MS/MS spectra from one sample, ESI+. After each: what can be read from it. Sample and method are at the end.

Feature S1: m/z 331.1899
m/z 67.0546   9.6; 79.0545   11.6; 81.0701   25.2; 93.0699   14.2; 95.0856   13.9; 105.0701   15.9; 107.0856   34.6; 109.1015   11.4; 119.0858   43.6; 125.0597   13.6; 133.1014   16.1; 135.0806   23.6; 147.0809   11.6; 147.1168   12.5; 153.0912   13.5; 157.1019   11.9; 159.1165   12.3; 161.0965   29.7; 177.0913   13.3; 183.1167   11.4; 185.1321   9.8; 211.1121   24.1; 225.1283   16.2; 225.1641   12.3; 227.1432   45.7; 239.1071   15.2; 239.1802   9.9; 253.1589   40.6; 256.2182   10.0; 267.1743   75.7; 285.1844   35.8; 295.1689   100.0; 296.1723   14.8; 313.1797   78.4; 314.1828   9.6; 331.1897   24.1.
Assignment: The ion is C20H27O4+. Elutes at 4.7 min.
Structure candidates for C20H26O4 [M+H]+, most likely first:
- Sarcostolide C, CC1=CC(=O)CC2=CC(OC2=O)C(C(C)C)CC(=O)C(C)=CCC1 (0.06)
- CC(=CC1C(=O)C(C)=CC1O)CCC=C(C)C1CC=C(C)C(=O)O1 (0.06)
- none of these (0.88)
Peak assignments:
- 331.1897: C20H27O4+ precursor
- 313.1797: C20H25O3+ (loss of H2O)
- 295.1689: C20H23O2+ (loss of 2 H2O)
- 285.1844: C19H25O2+ (loss of CH2O2)
- 267.1743: C19H23O+ (loss of CH2O2 + H2O)
- 253.1589: C18H21O+ (loss of C2H6O3)
- 239.1802: C18H23+ (loss of C2H4O4)
- 227.1432: C16H19O+
- 225.1641: C17H21+
- 225.1283: C16H17O+
- 211.1121: C15H15O+
- 185.1321: C14H17+
- 183.1167: C14H15+
- 177.0913: C11H13O2+
- 161.0965: C11H13O+
- 159.1165: C12H15+
- 157.1019: C12H13+
- 153.0912: C9H13O2+
- 147.1168: C11H15+
- 147.0809: C10H11O+
- 135.0806: C9H11O+
- 133.1014: C10H13+
- 125.0597: C7H9O2+
- 119.0858: C9H11+
- 109.1015: C8H13+
- 107.0856: C8H11+
- 105.0701: C8H9+
- 95.0856: C7H11+
- 93.0699: C7H9+
- 81.0701: C6H9+
- 79.0545: C6H7+
- 67.0546: C5H7+

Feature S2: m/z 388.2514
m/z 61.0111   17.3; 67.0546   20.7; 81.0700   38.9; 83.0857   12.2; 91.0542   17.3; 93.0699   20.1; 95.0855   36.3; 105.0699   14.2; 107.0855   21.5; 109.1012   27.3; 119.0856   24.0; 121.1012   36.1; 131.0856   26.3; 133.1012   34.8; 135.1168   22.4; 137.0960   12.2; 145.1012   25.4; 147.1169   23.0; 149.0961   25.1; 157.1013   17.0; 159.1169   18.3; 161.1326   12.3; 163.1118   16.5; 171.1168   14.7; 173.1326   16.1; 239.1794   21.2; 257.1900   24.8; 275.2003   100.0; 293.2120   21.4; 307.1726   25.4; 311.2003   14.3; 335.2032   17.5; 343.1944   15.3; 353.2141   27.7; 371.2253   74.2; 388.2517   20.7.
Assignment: Best ion formula, uncertain: C20H38NO4S+. Elutes at 4.8 min.
Peak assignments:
- 388.2517: C20H38NO4S+ precursor
- 371.2253: C20H35O4S+ (loss of NH3)
- 353.2141: C20H33O3S+ (loss of H2O + NH3)
- 343.1944: C18H31O4S+ (loss of C2H7N)
- 335.2032: C20H31O2S+ (loss of 2 H2O + NH3)
- 307.1726: C18H27O2S+ (loss of C2H11NO2)
- 293.2120: C18H29O3+ (loss of C2H9NOS)
- 275.2003: C18H27O2+
- 257.1900: C18H25O+
- 239.1794: C18H23+
- 173.1326: C13H17+
- 171.1168: C13H15+
- 163.1118: C11H15O+
- 161.1326: C12H17+
- 159.1169: C12H15+
- 157.1013: C12H13+
- 149.0961: C10H13O+
- 147.1169: C11H15+
- 145.1012: C11H13+
- 137.0960: C9H13O+
- 135.1168: C10H15+
- 133.1012: C10H13+
- 131.0856: C10H11+
- 121.1012: C9H13+
- 119.0856: C9H11+
- 109.1012: C8H13+
- 107.0855: C8H11+
- 105.0699: C8H9+
- 95.0855: C7H11+
- 93.0699: C7H9+
- 91.0542: C7H7+
- 83.0857: C6H11+
- 81.0700: C6H9+
- 67.0546: C5H7+
- 61.0111: C2H5S+

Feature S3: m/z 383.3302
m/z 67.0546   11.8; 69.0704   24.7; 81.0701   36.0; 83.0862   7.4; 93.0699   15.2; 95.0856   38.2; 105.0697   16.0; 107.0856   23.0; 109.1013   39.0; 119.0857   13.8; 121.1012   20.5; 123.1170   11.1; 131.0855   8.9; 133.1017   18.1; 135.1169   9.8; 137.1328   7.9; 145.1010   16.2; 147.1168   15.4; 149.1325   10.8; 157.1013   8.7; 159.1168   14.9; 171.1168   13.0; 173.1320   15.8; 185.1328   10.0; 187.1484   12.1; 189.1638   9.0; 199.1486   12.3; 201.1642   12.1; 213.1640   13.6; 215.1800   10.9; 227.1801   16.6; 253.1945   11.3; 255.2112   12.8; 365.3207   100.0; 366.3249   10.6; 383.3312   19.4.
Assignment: The ion is C27H43O+. Likely class: Steroids and steroid derivatives. Elutes at 4.9 min.
Peak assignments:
- 383.3312: C27H43O+ precursor
- 365.3207: C27H41+ (loss of H2O)
- 255.2112: C19H27+
- 253.1945: C19H25+
- 227.1801: C17H23+
- 215.1800: C16H23+
- 213.1640: C16H21+
- 201.1642: C15H21+
- 199.1486: C15H19+
- 189.1638: C14H21+
- 187.1484: C14H19+
- 185.1328: C14H17+
- 173.1320: C13H17+
- 171.1168: C13H15+
- 159.1168: C12H15+
- 157.1013: C12H13+
- 149.1325: C11H17+
- 147.1168: C11H15+
- 145.1010: C11H13+
- 137.1328: C10H17+
- 135.1169: C10H15+
- 133.1017: C10H13+
- 131.0855: C10H11+
- 123.1170: C9H15+
- 121.1012: C9H13+
- 119.0857: C9H11+
- 109.1013: C8H13+
- 107.0856: C8H11+
- 105.0697: C8H9+
- 95.0856: C7H11+
- 93.0699: C7H9+
- 83.0862: C6H11+
- 81.0701: C6H9+
- 69.0704: C5H9+
- 67.0546: C5H7+

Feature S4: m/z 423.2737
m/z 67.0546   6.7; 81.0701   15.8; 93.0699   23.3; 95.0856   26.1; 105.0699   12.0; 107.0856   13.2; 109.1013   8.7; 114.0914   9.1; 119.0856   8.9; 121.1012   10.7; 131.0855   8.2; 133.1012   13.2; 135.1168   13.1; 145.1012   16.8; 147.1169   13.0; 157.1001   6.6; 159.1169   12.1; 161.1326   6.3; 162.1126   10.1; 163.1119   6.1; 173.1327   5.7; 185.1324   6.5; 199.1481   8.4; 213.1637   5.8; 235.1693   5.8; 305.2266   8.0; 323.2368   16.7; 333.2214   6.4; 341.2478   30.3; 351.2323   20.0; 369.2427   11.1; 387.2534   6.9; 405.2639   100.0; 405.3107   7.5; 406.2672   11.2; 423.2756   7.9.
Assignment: Likely formula C24H38O6 ([M+H]+, ion C24H39O6+). Elutes at 4.8 min.
Peak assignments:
- 423.2756: C24H39O6+ precursor
- 405.2639: C24H37O5+ (loss of H2O)
- 387.2534: C24H35O4+ (loss of 2 H2O)
- 369.2427: C24H33O3+ (loss of 3 H2O)
- 351.2323: C24H31O2+ (loss of H8O4)
- 341.2478: C23H33O2+ (loss of CH6O4)
- 333.2214: C24H29O+ (loss of H10O5)
- 323.2368: C23H31O+
- 305.2266: C23H29+
- 235.1693: C15H23O2+
- 213.1637: C16H21+
- 199.1481: C15H19+
- 185.1324: C14H17+
- 173.1327: C13H17+
- 163.1119: C11H15O+
- 161.1326: C12H17+
- 159.1169: C12H15+
- 147.1169: C11H15+
- 145.1012: C11H13+
- 135.1168: C10H15+
- 133.1012: C10H13+
- 131.0855: C10H11+
- 121.1012: C9H13+
- 119.0856: C9H11+
- 109.1013: C8H13+
- 107.0856: C8H11+
- 105.0699: C8H9+
- 95.0856: C7H11+
- 93.0699: C7H9+
- 81.0701: C6H9+
- 67.0546: C5H7+

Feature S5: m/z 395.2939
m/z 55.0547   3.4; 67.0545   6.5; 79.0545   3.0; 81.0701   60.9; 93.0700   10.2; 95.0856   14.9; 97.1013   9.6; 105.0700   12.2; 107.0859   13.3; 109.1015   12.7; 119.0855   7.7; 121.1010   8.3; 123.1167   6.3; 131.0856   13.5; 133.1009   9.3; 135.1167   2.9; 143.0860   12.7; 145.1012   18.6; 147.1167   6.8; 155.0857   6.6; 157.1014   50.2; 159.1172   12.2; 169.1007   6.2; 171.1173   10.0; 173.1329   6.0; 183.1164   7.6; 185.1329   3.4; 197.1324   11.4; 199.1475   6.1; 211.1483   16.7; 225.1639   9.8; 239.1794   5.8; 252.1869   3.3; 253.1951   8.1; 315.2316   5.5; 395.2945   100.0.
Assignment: The ion is C27H39O2+. Likely class: Steroids and steroid derivatives. Elutes at 4.9 min.
Peak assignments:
- 395.2945: C27H39O2+ precursor
- 315.2316: C21H31O2+ (loss of C6H8)
- 253.1951: C19H25+
- 239.1794: C18H23+
- 225.1639: C17H21+
- 211.1483: C16H19+
- 199.1475: C15H19+
- 197.1324: C15H17+
- 185.1329: C14H17+
- 183.1164: C14H15+
- 173.1329: C13H17+
- 171.1173: C13H15+
- 169.1007: C13H13+
- 159.1172: C12H15+
- 157.1014: C12H13+
- 155.0857: C12H11+
- 147.1167: C11H15+
- 145.1012: C11H13+
- 143.0860: C11H11+
- 135.1167: C10H15+
- 133.1009: C10H13+
- 131.0856: C10H11+
- 123.1167: C9H15+
- 121.1010: C9H13+
- 119.0855: C9H11+
- 109.1015: C8H13+
- 107.0859: C8H11+
- 105.0700: C8H9+
- 97.1013: C7H13+
- 95.0856: C7H11+
- 93.0700: C7H9+
- 81.0701: C6H9+
- 79.0545: C6H7+
- 67.0545: C5H7+
- 55.0547: C4H7+

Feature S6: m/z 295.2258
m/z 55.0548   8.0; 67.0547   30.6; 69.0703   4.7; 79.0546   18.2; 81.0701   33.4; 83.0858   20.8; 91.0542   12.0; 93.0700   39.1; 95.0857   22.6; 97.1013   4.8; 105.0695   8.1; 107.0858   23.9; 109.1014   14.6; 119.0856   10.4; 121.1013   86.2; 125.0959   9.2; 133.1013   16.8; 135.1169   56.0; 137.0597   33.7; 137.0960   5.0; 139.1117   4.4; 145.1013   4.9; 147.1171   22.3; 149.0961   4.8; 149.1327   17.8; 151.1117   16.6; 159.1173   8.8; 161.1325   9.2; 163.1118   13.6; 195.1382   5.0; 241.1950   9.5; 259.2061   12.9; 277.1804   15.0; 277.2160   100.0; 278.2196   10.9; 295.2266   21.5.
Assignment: The ion is C18H31O3+. Elutes at 5.0 min.
Peak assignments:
- 295.2266: C18H31O3+ precursor
- 277.2160: C18H29O2+ (loss of H2O)
- 259.2061: C18H27O+ (loss of 2 H2O)
- 241.1950: C18H25+ (loss of 3 H2O)
- 195.1382: C12H19O2+
- 163.1118: C11H15O+
- 161.1325: C12H17+
- 159.1173: C12H15+
- 151.1117: C10H15O+
- 149.1327: C11H17+
- 149.0961: C10H13O+
- 147.1171: C11H15+
- 145.1013: C11H13+
- 139.1117: C9H15O+
- 137.0960: C9H13O+
- 137.0597: C8H9O2+
- 135.1169: C10H15+
- 133.1013: C10H13+
- 125.0959: C8H13O+
- 121.1013: C9H13+
- 119.0856: C9H11+
- 109.1014: C8H13+
- 107.0858: C8H11+
- 105.0695: C8H9+
- 97.1013: C7H13+
- 95.0857: C7H11+
- 93.0700: C7H9+
- 91.0542: C7H7+
- 83.0858: C6H11+
- 81.0701: C6H9+
- 79.0546: C6H7+
- 69.0703: C5H9+
- 67.0547: C5H7+
- 55.0548: C4H7+

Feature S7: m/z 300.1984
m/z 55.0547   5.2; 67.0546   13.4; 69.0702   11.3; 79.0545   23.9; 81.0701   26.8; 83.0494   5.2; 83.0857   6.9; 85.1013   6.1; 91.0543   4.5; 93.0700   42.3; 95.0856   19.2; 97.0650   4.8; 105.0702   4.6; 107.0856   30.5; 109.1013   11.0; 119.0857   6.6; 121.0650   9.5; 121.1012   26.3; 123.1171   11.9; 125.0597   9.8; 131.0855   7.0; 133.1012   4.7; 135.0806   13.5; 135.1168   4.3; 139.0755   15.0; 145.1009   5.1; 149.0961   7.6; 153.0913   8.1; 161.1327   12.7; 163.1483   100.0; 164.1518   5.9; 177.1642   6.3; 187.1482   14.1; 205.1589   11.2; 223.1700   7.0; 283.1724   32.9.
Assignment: The ion is C16H30NO2S+. Elutes at 4.8 min.
Peak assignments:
- 283.1724: C16H27O2S+ (loss of NH3)
- 223.1700: C14H23O2+ (loss of C2H7NS)
- 205.1589: C14H21O+ (loss of C2H9NOS)
- 187.1482: C14H19+
- 177.1642: C13H21+
- 163.1483: C12H19+
- 161.1327: C12H17+
- 153.0913: C9H13O2+
- 149.0961: C10H13O+
- 145.1009: C11H13+
- 139.0755: C8H11O2+
- 135.1168: C10H15+
- 135.0806: C9H11O+
- 133.1012: C10H13+
- 131.0855: C10H11+
- 125.0597: C7H9O2+
- 123.1171: C9H15+
- 121.1012: C9H13+
- 121.0650: C8H9O+
- 119.0857: C9H11+
- 109.1013: C8H13+
- 107.0856: C8H11+
- 105.0702: C8H9+
- 97.0650: C6H9O+
- 95.0856: C7H11+
- 93.0700: C7H9+
- 91.0543: C7H7+
- 85.1013: C6H13+
- 83.0857: C6H11+
- 83.0494: C5H7O+
- 81.0701: C6H9+
- 79.0545: C6H7+
- 69.0702: C5H9+
- 67.0546: C5H7+
- 55.0547: C4H7+

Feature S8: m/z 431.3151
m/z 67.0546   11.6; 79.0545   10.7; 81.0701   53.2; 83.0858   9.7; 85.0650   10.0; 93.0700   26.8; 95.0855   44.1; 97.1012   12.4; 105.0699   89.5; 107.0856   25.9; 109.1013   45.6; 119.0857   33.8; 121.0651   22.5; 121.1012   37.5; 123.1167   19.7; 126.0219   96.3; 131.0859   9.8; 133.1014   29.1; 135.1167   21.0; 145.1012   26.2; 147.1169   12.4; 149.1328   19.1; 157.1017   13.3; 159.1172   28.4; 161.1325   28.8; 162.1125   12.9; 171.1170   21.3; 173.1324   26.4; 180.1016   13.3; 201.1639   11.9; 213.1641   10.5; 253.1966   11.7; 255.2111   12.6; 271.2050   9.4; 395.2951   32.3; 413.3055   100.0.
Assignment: The ion is C27H43O4+. Likely class: Steroids and steroid derivatives. Elutes at 5.0 min.
Peak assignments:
- 413.3055: C27H41O3+ (loss of H2O)
- 395.2951: C27H39O2+ (loss of 2 H2O)
- 271.2050: C19H27O+
- 255.2111: C19H27+
- 253.1966: C19H25+
- 213.1641: C16H21+
- 201.1639: C15H21+
- 173.1324: C13H17+
- 171.1170: C13H15+
- 161.1325: C12H17+
- 159.1172: C12H15+
- 157.1017: C12H13+
- 149.1328: C11H17+
- 147.1169: C11H15+
- 145.1012: C11H13+
- 135.1167: C10H15+
- 133.1014: C10H13+
- 131.0859: C10H11+
- 123.1167: C9H15+
- 121.1012: C9H13+
- 121.0651: C8H9O+
- 119.0857: C9H11+
- 109.1013: C8H13+
- 107.0856: C8H11+
- 105.0699: C8H9+
- 97.1012: C7H13+
- 95.0855: C7H11+
- 93.0700: C7H9+
- 85.0650: C5H9O+
- 83.0858: C6H11+
- 81.0701: C6H9+
- 79.0545: C6H7+
- 67.0546: C5H7+

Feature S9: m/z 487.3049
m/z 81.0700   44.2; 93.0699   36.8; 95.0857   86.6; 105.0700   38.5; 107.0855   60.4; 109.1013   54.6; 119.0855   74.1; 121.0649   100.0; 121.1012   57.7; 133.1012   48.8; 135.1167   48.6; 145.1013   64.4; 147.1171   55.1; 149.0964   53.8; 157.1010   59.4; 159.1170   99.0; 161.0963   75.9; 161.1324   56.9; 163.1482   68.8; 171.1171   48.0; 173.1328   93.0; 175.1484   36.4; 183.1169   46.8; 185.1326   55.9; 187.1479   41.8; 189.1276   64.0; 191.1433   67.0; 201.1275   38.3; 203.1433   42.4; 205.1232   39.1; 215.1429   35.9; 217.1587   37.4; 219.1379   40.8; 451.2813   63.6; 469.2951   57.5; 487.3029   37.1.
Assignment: The ion is C29H43O6+. Elutes at 5.0 min.
Peak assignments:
- 487.3029: C29H43O6+ precursor
- 469.2951: C29H41O5+ (loss of H2O)
- 219.1379: C14H19O2+
- 217.1587: C15H21O+
- 215.1429: C15H19O+
- 205.1232: C13H17O2+
- 203.1433: C14H19O+
- 201.1275: C14H17O+
- 191.1433: C13H19O+
- 189.1276: C13H17O+
- 187.1479: C14H19+
- 185.1326: C14H17+
- 183.1169: C14H15+
- 175.1484: C13H19+
- 173.1328: C13H17+
- 171.1171: C13H15+
- 163.1482: C12H19+
- 161.1324: C12H17+
- 161.0963: C11H13O+
- 159.1170: C12H15+
- 157.1010: C12H13+
- 149.0964: C10H13O+
- 147.1171: C11H15+
- 145.1013: C11H13+
- 135.1167: C10H15+
- 133.1012: C10H13+
- 121.1012: C9H13+
- 121.0649: C8H9O+
- 119.0855: C9H11+
- 109.1013: C8H13+
- 107.0855: C8H11+
- 105.0700: C8H9+
- 95.0857: C7H11+
- 93.0699: C7H9+
- 81.0700: C6H9+

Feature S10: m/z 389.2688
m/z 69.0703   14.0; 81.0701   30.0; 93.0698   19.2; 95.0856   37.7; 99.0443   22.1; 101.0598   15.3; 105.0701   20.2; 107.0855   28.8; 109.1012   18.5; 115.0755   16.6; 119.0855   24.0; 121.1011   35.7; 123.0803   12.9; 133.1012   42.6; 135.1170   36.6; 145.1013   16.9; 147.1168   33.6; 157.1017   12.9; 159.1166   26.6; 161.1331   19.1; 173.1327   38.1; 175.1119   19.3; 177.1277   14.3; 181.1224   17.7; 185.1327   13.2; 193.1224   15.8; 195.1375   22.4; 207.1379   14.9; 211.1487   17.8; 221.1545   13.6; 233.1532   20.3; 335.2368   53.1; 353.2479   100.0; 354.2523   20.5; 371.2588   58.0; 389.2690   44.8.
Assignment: The ion is C24H37O4+. Likely class: Steroids and steroid derivatives. Elutes at 4.9 min.
Peak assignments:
- 389.2690: C24H37O4+ precursor
- 371.2588: C24H35O3+ (loss of H2O)
- 353.2479: C24H33O2+ (loss of 2 H2O)
- 335.2368: C24H31O+ (loss of 3 H2O)
- 233.1532: C15H21O2+
- 221.1545: C14H21O2+
- 211.1487: C16H19+
- 207.1379: C13H19O2+
- 195.1375: C12H19O2+
- 193.1224: C12H17O2+
- 185.1327: C14H17+
- 181.1224: C11H17O2+
- 177.1277: C12H17O+
- 175.1119: C12H15O+
- 173.1327: C13H17+
- 161.1331: C12H17+
- 159.1166: C12H15+
- 157.1017: C12H13+
- 147.1168: C11H15+
- 145.1013: C11H13+
- 135.1170: C10H15+
- 133.1012: C10H13+
- 123.0803: C8H11O+
- 121.1011: C9H13+
- 119.0855: C9H11+
- 115.0755: C6H11O2+
- 109.1012: C8H13+
- 107.0855: C8H11+
- 105.0701: C8H9+
- 101.0598: C5H9O2+
- 99.0443: C5H7O2+
- 95.0856: C7H11+
- 93.0698: C7H9+
- 81.0701: C6H9+
- 69.0703: C5H9+

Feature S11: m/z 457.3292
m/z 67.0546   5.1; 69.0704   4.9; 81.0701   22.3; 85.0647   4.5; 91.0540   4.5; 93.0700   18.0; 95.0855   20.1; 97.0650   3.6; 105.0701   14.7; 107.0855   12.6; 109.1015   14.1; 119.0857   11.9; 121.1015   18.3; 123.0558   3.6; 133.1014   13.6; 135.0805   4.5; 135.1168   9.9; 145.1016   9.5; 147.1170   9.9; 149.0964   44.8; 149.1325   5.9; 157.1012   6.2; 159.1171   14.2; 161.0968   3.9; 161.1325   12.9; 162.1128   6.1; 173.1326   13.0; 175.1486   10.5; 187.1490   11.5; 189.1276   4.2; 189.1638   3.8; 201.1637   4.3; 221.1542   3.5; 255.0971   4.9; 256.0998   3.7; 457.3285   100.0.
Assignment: Unknown. Elutes at 4.8 min.

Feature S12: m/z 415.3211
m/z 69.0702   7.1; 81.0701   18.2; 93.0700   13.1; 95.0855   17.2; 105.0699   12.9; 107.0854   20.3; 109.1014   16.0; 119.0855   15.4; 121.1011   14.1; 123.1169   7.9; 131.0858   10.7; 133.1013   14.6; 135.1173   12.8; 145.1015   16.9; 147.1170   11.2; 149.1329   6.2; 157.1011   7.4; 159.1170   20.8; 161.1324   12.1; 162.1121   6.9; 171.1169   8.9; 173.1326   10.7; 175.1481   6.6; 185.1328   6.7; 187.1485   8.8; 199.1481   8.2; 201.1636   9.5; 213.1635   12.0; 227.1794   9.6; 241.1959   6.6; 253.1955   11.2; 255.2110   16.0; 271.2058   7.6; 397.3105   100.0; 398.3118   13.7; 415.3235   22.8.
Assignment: The ion is C27H43O3+. Likely class: Steroids and steroid derivatives. Elutes at 5.0 min.
Peak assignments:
- 415.3235: C27H43O3+ precursor
- 397.3105: C27H41O2+ (loss of H2O)
- 271.2058: C19H27O+
- 255.2110: C19H27+
- 253.1955: C19H25+
- 241.1959: C18H25+
- 227.1794: C17H23+
- 213.1635: C16H21+
- 201.1636: C15H21+
- 199.1481: C15H19+
- 187.1485: C14H19+
- 185.1328: C14H17+
- 175.1481: C13H19+
- 173.1326: C13H17+
- 171.1169: C13H15+
- 161.1324: C12H17+
- 159.1170: C12H15+
- 157.1011: C12H13+
- 149.1329: C11H17+
- 147.1170: C11H15+
- 145.1015: C11H13+
- 135.1173: C10H15+
- 133.1013: C10H13+
- 131.0858: C10H11+
- 123.1169: C9H15+
- 121.1011: C9H13+
- 119.0855: C9H11+
- 109.1014: C8H13+
- 107.0854: C8H11+
- 105.0699: C8H9+
- 95.0855: C7H11+
- 93.0700: C7H9+
- 81.0701: C6H9+
- 69.0702: C5H9+
